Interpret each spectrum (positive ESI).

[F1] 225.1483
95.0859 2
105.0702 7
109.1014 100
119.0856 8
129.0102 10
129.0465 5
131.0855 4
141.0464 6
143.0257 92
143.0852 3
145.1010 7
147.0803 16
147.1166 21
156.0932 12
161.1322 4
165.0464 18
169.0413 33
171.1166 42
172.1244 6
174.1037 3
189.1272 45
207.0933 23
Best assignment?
Likely formula C13H20O3 ([M+H]+, ion C13H21O3+). Estimated probability 0.91. tR 488 s.
Assigned peaks: 105.0702: C8H9+ | 109.1014: C8H13+ | 119.0856: C9H11+ | 131.0855: C10H11+ (C3H10O3 lost) | 145.1010: C11H13+ (C2H8O3 lost) | 147.0803: C10H11O+ (C3H10O2 lost) | 147.1166: C11H15+ (C2H6O3 lost) | 156.0932: C12H12+• | 171.1166: C13H15+ (3 H2O lost) | 189.1272: C13H17O+ (2 H2O lost)

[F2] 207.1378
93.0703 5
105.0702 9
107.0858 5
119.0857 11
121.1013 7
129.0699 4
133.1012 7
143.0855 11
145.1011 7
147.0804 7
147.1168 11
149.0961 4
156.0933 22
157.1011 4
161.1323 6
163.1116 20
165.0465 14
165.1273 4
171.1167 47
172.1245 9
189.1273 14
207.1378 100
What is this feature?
The ion is C13H19O2+. Estimated probability 1.00. tR 491 s.
Assigned peaks: 93.0703: C7H9+ | 105.0702: C8H9+ | 107.0858: C8H11+ | 119.0857: C9H11+ (C4H8O2 lost) | 129.0699: C10H9+ (C3H10O2 lost) | 143.0855: C11H11+ (C2H8O2 lost) | 145.1011: C11H13+ (C2H6O2 lost) | 147.0804: C10H11O+ (C3H8O lost) | 147.1168: C11H15+ (C2H4O2 lost) | 149.0961: C10H13O+ (C3H6O lost) | 156.0933: C12H12+• | 157.1011: C12H13+ (CH6O2 lost) | 161.1323: C12H17+ (CH2O2 lost) | 163.1116: C11H15O+ (C2H4O lost) | 165.1273: C11H17O+ (C2H2O lost) | 171.1167: C13H15+ (2 H2O lost) | 172.1245: C13H16+• | 189.1273: C13H17O+ (H2O lost) | 207.1378: C13H19O2+ (precursor)

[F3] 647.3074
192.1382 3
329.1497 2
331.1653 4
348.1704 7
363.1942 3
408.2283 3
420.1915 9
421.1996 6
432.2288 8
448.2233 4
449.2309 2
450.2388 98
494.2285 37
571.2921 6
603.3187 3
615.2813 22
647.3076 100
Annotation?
Likely formula C35H42N4O8 ([M+H]+, ion C35H43N4O8+). Estimated probability 0.96. tR 488 s.
Assigned peaks: 348.1704: C21H22N3O2+ | 420.1915: C24H26N3O4+ | 432.2288: C26H30N3O3+ | 448.2233: C26H30N3O4+ | 450.2388: C26H32N3O4+ | 494.2285: C27H32N3O6+ | 571.2921: C33H39N4O5+ (C2H4O3 lost) | 615.2813: C34H39N4O7+ (CH4O lost) | 647.3076: C35H43N4O8+ (precursor)

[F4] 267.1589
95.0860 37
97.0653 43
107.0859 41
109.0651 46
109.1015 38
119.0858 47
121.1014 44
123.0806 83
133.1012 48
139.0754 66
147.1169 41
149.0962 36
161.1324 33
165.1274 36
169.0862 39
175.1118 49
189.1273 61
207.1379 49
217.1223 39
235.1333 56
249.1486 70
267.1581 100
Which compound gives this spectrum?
The ion is C15H23O4+. Estimated probability 1.00. tR 489 s.
Assigned peaks: 95.0860: C7H11+ | 97.0653: C6H9O+ | 107.0859: C8H11+ | 109.0651: C7H9O+ | 109.1015: C8H13+ | 119.0858: C9H11+ | 139.0754: C8H11O2+ | 147.1169: C11H15+ | 149.0962: C10H13O+ | 161.1324: C12H17+ | 165.1274: C11H17O+ | 169.0862: C9H13O3+ (C6H10O lost) | 175.1118: C12H15O+ (C3H8O3 lost) | 189.1273: C13H17O+ (C2H6O3 lost) | 207.1379: C13H19O2+ (C2H4O2 lost) | 217.1223: C14H17O2+ (CH6O2 lost) | 235.1333: C14H19O3+ (CH4O lost) | 249.1486: C15H21O3+ (H2O lost) | 267.1581: C15H23O4+ (precursor)

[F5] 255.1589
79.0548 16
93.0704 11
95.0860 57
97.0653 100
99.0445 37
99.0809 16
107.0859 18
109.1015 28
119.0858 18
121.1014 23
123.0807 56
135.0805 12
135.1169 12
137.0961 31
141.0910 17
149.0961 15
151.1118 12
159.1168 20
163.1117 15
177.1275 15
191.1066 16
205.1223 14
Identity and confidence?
The ion is C14H23O4+. Estimated probability 0.99. tR 484 s.
Assigned peaks: 79.0548: C6H7+ | 93.0704: C7H9+ | 95.0860: C7H11+ | 97.0653: C6H9O+ | 99.0445: C5H7O2+ | 99.0809: C6H11O+ | 107.0859: C8H11+ | 109.1015: C8H13+ | 119.0858: C9H11+ | 135.0805: C9H11O+ | 135.1169: C10H15+ | 137.0961: C9H13O+ | 141.0910: C8H13O2+ | 149.0961: C10H13O+ | 151.1118: C10H15O+ | 159.1168: C12H15+ (C2H8O4 lost) | 163.1117: C11H15O+ (C3H8O3 lost) | 177.1275: C12H17O+ (C2H6O3 lost) | 191.1066: C12H15O2+ (C2H8O2 lost) | 205.1223: C13H17O2+ (CH6O2 lost)

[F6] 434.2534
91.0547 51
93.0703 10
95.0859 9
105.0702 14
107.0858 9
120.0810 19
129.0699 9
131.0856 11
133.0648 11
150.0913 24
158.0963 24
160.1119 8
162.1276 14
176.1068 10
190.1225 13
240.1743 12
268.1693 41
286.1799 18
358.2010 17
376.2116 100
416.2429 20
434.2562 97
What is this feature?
Likely formula C24H35NO6 ([M+H]+, ion C24H36NO6+). Estimated probability 0.88. tR 491 s.
Assigned peaks: 91.0547: C7H7+ | 93.0703: C7H9+ | 95.0859: C7H11+ | 105.0702: C8H9+ | 107.0858: C8H11+ | 120.0810: C8H10N+ | 129.0699: C10H9+ | 131.0856: C10H11+ | 133.0648: C9H9O+ | 150.0913: C9H12NO+ | 158.0963: C11H12N+ | 160.1119: C11H14N+ | 162.1276: C11H16N+ | 176.1068: C11H14NO+ | 190.1225: C12H16NO+ | 240.1743: C17H22N+ | 268.1693: C18H22NO+ | 286.1799: C18H24NO2+ | 358.2010: C21H28NO4+ (C3H8O2 lost) | 376.2116: C21H30NO5+ (C3H6O lost) | 416.2429: C24H34NO5+ (H2O lost) | 434.2562: C24H36NO6+ (precursor)

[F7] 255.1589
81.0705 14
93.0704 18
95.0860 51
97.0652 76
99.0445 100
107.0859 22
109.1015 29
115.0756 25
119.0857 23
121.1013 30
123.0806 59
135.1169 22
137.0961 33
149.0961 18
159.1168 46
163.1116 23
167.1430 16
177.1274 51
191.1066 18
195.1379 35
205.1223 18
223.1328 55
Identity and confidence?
The ion is C14H23O4+. Estimated probability 0.99. tR 491 s.
Assigned peaks: 81.0705: C6H9+ | 93.0704: C7H9+ | 95.0860: C7H11+ | 97.0652: C6H9O+ | 99.0445: C5H7O2+ | 107.0859: C8H11+ | 109.1015: C8H13+ | 115.0756: C6H11O2+ | 119.0857: C9H11+ | 135.1169: C10H15+ | 137.0961: C9H13O+ | 149.0961: C10H13O+ | 159.1168: C12H15+ (C2H8O4 lost) | 163.1116: C11H15O+ (C3H8O3 lost) | 167.1430: C11H19O+ (C3H4O3 lost) | 177.1274: C12H17O+ (C2H6O3 lost) | 191.1066: C12H15O2+ (C2H8O2 lost) | 195.1379: C12H19O2+ (C2H4O2 lost) | 205.1223: C13H17O2+ (CH6O2 lost) | 223.1328: C13H19O3+ (CH4O lost)

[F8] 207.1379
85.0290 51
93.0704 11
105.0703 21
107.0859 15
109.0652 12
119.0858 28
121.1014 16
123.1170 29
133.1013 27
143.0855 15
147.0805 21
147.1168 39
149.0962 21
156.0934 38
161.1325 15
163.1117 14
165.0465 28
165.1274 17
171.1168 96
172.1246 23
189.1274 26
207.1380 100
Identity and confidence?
The ion is C13H19O2+. Estimated probability 1.00. tR 485 s.
Assigned peaks: 85.0290: C4H5O2+ | 93.0704: C7H9+ | 105.0703: C8H9+ | 107.0859: C8H11+ | 109.0652: C7H9O+ (C6H10O lost) | 119.0858: C9H11+ (C4H8O2 lost) | 123.1170: C9H15+ (C4H4O2 lost) | 143.0855: C11H11+ (C2H8O2 lost) | 147.0805: C10H11O+ (C3H8O lost) | 147.1168: C11H15+ (C2H4O2 lost) | 149.0962: C10H13O+ (C3H6O lost) | 156.0934: C12H12+• | 161.1325: C12H17+ (CH2O2 lost) | 163.1117: C11H15O+ (C2H4O lost) | 165.1274: C11H17O+ (C2H2O lost) | 171.1168: C13H15+ (2 H2O lost) | 172.1246: C13H16+• | 189.1274: C13H17O+ (H2O lost) | 207.1380: C13H19O2+ (precursor)

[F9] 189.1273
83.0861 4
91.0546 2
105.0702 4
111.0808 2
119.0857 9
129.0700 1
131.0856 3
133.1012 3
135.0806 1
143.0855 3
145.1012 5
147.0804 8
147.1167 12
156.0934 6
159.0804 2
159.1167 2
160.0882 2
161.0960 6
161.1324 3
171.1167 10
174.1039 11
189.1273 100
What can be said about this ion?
The ion is C13H17O+. Estimated probability 0.99. tR 492 s.
Assigned peaks: 83.0861: C6H11+ | 91.0546: C7H7+ (C6H10O lost) | 105.0702: C8H9+ (C5H8O lost) | 111.0808: C7H11O+ (C6H6 lost) | 119.0857: C9H11+ (C4H6O lost) | 129.0700: C10H9+ (C3H8O lost) | 131.0856: C10H11+ (C3H6O lost) | 135.0806: C9H11O+ (C4H6 lost) | 143.0855: C11H11+ (C2H6O lost) | 145.1012: C11H13+ (C2H4O lost) | 147.0804: C10H11O+ (C3H6 lost) | 147.1167: C11H15+ (C2H2O lost) | 156.0934: C12H12+• | 159.0804: C11H11O+ (C2H6 lost) | 159.1167: C12H15+ (CH2O lost) | 160.0882: C11H12O+• | 161.0960: C11H13O+ (C2H4 lost) | 161.1324: C12H17+ (CO lost) | 171.1167: C13H15+ (H2O lost) | 174.1039: C12H14O+• | 189.1273: C13H17O+ (precursor)

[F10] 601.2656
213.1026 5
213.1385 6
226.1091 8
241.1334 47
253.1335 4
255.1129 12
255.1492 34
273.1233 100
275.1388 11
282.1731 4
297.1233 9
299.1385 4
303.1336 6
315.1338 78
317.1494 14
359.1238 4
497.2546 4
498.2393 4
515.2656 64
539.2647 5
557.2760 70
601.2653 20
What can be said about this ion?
Likely formula C33H36N4O7 ([M+H]+, ion C33H37N4O7+). Estimated probability 0.98. tR 486 s.
Assigned peaks: 213.1026: C13H13N2O+ | 213.1385: C14H17N2+ | 241.1334: C15H17N2O+ | 253.1335: C16H17N2O+ | 255.1129: C15H15N2O2+ | 255.1492: C16H19N2O+ | 273.1233: C15H17N2O3+ | 275.1388: C15H19N2O3+ | 297.1233: C17H17N2O3+ | 299.1385: C17H19N2O3+ | 303.1336: C16H19N2O4+ | 315.1338: C17H19N2O4+ | 317.1494: C17H21N2O4+ | 515.2656: C30H35N4O4+ (C3H2O3 lost) | 539.2647: C32H35N4O4+ (CH2O3 lost) | 557.2760: C32H37N4O5+ (CO2 lost) | 601.2653: C33H37N4O7+ (precursor)

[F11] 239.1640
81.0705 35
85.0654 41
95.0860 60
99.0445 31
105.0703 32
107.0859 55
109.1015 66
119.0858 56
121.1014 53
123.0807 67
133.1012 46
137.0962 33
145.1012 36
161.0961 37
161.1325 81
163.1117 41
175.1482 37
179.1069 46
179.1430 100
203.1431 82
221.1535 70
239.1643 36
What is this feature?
The ion is C14H23O3+. Estimated probability 1.00. tR 487 s.
Assigned peaks: 81.0705: C6H9+ | 85.0654: C5H9O+ | 95.0860: C7H11+ | 99.0445: C5H7O2+ | 105.0703: C8H9+ | 107.0859: C8H11+ | 109.1015: C8H13+ | 119.0858: C9H11+ | 137.0962: C9H13O+ | 145.1012: C11H13+ (C3H10O3 lost) | 161.0961: C11H13O+ (C3H10O2 lost) | 161.1325: C12H17+ (C2H6O3 lost) | 163.1117: C11H15O+ (C3H8O2 lost) | 175.1482: C13H19+ (CH2O2 + H2O lost) | 179.1069: C11H15O2+ (C3H8O lost) | 179.1430: C12H19O+ (C2H4O2 lost) | 203.1431: C14H19O+ (2 H2O lost) | 221.1535: C14H21O2+ (H2O lost) | 239.1643: C14H23O3+ (precursor)

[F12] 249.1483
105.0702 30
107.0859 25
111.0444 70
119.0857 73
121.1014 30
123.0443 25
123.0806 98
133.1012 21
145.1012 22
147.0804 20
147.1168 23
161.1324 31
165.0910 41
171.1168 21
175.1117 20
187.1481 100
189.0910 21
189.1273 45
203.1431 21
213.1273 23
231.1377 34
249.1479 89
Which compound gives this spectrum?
The ion is C15H21O3+. Estimated probability 1.00. tR 493 s.
Assigned peaks: 105.0702: C8H9+ | 107.0859: C8H11+ | 111.0444: C6H7O2+ | 119.0857: C9H11+ | 123.0443: C7H7O2+ | 145.1012: C11H13+ | 147.0804: C10H11O+ | 147.1168: C11H15+ | 161.1324: C12H17+ (C3H4O3 lost) | 165.0910: C10H13O2+ (C5H8O lost) | 171.1168: C13H15+ (C2H6O3 lost) | 175.1117: C12H15O+ (C3H6O2 lost) | 187.1481: C14H19+ (CH2O3 lost) | 189.0910: C12H13O2+ (C3H8O lost) | 189.1273: C13H17O+ (C2H4O2 lost) | 203.1431: C14H19O+ (CH2O2 lost) | 213.1273: C15H17O+ (2 H2O lost) | 231.1377: C15H19O2+ (H2O lost) | 249.1479: C15H21O3+ (precursor)

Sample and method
Source given for the study: environmental samples
MS platform: Q Exactive
Run details: material: seawater dissolved organic matter; extract: PPL solid-phase extraction
Study: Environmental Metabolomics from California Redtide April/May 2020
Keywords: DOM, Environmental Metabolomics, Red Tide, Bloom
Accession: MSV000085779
